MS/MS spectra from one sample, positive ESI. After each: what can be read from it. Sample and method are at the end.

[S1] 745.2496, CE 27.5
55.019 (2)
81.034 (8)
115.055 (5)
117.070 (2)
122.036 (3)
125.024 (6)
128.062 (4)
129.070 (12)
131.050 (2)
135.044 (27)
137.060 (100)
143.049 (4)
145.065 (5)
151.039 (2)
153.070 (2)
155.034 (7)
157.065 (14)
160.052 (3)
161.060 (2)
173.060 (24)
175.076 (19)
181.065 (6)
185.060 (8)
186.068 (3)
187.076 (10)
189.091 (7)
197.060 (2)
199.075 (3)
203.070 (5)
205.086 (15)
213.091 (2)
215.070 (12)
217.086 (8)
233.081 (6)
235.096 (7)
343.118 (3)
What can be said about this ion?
The ion is C40H41O14+. Likely class: Furanoid lignans.
Fragment ions: 235.096: C13H15O4+ | 233.081: C13H13O4+ | 217.086: C13H13O3+ | 215.070: C13H11O3+ | 205.086: C12H13O3+ | 203.070: C12H11O3+ | 189.091: C12H13O2+ | 187.076: C12H11O2+ | 185.060: C12H9O2+ | 181.065: C13H9O+ | 175.076: C11H11O2+ | 173.060: C11H9O2+ | 157.065: C11H9O+ | 155.034: C7H7O4+ | 145.065: C10H9O+ | 143.049: C10H7O+ | 137.060: C8H9O2+ | 135.044: C8H7O2+ | 129.070: C10H9+ | 125.024: C6H5O3+ | 115.055: C9H7+ | 81.034: C5H5O+

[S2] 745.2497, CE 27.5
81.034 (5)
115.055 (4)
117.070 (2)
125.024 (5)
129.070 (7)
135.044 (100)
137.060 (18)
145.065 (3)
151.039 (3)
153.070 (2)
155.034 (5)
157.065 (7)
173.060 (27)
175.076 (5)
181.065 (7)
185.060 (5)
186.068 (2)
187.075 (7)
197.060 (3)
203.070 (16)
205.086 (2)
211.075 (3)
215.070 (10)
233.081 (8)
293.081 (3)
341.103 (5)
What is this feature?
The ion is C40H41O14+. Likely class: Furanoid lignans.
Fragment ions: 341.103: C19H17O6+ | 233.081: C13H13O4+ | 215.070: C13H11O3+ | 203.070: C12H11O3+ | 187.075: C12H11O2+ | 185.060: C12H9O2+ | 181.065: C13H9O+ | 175.076: C11H11O2+ | 173.060: C11H9O2+ | 157.065: C11H9O+ | 155.034: C7H7O4+ | 137.060: C8H9O2+ | 135.044: C8H7O2+ | 129.070: C10H9+ | 125.024: C6H5O3+ | 115.055: C9H7+ | 81.034: C5H5O+

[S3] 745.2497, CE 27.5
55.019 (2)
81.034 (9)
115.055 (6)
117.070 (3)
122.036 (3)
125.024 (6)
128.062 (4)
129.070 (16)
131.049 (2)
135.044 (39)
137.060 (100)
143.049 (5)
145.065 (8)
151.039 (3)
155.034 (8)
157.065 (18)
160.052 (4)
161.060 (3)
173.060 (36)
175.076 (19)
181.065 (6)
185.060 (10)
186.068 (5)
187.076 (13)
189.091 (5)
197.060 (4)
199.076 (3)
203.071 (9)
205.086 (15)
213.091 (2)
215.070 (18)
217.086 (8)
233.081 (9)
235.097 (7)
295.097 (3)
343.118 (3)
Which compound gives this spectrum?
The ion is C40H41O14+. Likely class: Furanoid lignans.
Fragment ions: 235.097: C13H15O4+ | 233.081: C13H13O4+ | 217.086: C13H13O3+ | 215.070: C13H11O3+ | 205.086: C12H13O3+ | 203.071: C12H11O3+ | 197.060: C13H9O2+ | 189.091: C12H13O2+ | 187.076: C12H11O2+ | 185.060: C12H9O2+ | 181.065: C13H9O+ | 175.076: C11H11O2+ | 173.060: C11H9O2+ | 157.065: C11H9O+ | 155.034: C7H7O4+ | 145.065: C10H9O+ | 143.049: C10H7O+ | 137.060: C8H9O2+ | 135.044: C8H7O2+ | 129.070: C10H9+ | 125.024: C6H5O3+ | 115.055: C9H7+ | 81.034: C5H5O+

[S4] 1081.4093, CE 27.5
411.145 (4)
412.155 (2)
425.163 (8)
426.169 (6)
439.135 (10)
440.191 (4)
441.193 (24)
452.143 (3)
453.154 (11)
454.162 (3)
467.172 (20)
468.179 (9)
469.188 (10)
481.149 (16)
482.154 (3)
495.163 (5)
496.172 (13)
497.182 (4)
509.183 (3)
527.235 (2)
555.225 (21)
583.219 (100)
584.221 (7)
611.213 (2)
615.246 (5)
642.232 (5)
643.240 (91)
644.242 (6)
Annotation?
Unassigned.

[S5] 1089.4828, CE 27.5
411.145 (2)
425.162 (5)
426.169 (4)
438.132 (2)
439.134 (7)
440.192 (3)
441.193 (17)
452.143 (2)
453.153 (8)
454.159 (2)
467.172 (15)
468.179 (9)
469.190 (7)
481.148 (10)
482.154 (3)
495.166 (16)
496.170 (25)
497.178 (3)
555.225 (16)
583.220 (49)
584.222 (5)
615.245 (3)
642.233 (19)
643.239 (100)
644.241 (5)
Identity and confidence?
No confident match or formula.

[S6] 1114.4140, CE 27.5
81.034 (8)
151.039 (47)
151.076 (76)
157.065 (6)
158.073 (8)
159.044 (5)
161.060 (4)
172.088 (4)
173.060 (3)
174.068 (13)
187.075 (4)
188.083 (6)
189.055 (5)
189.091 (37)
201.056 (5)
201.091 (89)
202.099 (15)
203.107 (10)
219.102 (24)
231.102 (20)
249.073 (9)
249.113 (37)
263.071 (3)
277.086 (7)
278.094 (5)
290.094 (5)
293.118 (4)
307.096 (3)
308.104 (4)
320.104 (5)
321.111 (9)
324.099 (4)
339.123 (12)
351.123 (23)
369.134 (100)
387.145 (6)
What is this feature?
Unassigned.

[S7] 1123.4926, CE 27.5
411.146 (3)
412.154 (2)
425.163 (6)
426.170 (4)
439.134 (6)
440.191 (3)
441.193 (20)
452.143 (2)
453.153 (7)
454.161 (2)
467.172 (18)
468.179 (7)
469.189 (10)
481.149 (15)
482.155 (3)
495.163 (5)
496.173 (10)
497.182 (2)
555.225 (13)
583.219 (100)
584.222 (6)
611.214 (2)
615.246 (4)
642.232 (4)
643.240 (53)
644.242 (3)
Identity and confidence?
No confident match or formula.

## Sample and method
Study organism: Zanthoxylum armatum
MS platform: Q Exactive
Dataset: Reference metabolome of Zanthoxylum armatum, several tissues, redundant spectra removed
